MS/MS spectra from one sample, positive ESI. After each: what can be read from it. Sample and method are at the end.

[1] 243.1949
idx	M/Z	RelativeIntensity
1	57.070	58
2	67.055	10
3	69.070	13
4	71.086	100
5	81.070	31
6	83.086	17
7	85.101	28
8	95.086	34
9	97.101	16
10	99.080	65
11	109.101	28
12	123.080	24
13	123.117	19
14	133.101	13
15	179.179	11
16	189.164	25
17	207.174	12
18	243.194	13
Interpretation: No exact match. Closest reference: 9,10-Dihydroxystearic acid, CCCCCCCCC(O)C(O)CCCCCCCC(=O)O ([M+H-H2O]+ 299.2581), shifted by -56.0626 (-C4H8). That gives C14H27O3+. Treat the relationship as a lead only. RT 297 s.

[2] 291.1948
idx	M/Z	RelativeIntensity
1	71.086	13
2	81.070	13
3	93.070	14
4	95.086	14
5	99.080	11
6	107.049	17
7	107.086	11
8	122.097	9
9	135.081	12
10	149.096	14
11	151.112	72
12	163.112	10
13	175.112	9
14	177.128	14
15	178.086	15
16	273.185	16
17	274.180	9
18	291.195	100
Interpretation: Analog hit: FA 18:3;O | [M+H]+ | delta -4.0313 | -H4. Ion C18H27O3+, neutral C18H26O3. The scaffold is a hypothesis. RT 301 s.

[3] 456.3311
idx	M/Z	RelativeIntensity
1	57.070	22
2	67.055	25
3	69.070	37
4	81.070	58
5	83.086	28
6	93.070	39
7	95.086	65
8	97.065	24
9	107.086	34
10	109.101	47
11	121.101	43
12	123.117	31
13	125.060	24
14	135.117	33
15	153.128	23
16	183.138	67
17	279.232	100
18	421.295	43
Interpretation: Level 4: C25H42O6 | [M+NH4]+. RT 326 s.

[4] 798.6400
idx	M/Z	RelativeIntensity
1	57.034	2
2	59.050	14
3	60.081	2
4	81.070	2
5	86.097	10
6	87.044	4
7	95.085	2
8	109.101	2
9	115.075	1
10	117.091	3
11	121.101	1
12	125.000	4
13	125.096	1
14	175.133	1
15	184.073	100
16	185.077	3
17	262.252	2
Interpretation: [M+H]+ of PC O-38:3, C46H88NO7P (rule-based lipid annotation). RT 374 s.

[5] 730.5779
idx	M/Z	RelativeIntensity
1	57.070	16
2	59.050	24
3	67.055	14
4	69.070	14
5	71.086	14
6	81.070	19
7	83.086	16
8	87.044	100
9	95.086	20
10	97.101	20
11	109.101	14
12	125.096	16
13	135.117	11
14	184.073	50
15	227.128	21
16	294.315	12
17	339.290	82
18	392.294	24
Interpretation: The ion is best explained as C41H81NO7P+. RT 375 s.

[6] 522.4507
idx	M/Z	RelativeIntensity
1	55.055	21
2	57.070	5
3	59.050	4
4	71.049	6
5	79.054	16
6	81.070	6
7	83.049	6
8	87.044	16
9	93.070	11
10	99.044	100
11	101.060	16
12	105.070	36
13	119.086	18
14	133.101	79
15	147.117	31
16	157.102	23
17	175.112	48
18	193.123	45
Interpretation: Formula only (level 4): ion C32H60NO4+; adduct uncertain. RT 415 s.

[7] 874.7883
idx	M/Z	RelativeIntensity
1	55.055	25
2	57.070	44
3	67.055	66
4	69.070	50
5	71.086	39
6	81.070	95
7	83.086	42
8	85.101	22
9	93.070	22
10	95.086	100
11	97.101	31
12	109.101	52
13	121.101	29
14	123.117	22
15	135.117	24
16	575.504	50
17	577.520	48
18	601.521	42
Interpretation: Lipid: TG 52:3 (C55H100O6, [M+NH4]+). RT 434 s.

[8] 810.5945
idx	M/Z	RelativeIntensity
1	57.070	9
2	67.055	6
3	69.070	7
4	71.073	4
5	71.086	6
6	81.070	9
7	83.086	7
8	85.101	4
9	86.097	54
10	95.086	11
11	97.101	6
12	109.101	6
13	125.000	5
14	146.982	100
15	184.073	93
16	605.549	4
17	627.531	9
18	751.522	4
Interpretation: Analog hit: PC 34:1 | [M+Na]+ | delta +28.0313 | +C2H4. So [M+Na]+ of C44H86NO8P. Treat the relationship as a lead only. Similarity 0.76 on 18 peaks. RT 461 s.

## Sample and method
Organism or sample type: Homo sapiens
Acquired on: Q Exactive
Study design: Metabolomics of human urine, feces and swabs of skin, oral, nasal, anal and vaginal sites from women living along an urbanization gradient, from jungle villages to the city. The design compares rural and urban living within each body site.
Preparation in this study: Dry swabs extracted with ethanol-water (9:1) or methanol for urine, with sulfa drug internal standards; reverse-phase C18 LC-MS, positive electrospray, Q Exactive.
Material: oral cavity
Method: C18 positive ESI, Q Exactive
Clinical group: healthy
Extract: ethanol-water (9:1)
Project: Amerindians UrbanizationGradient
Repository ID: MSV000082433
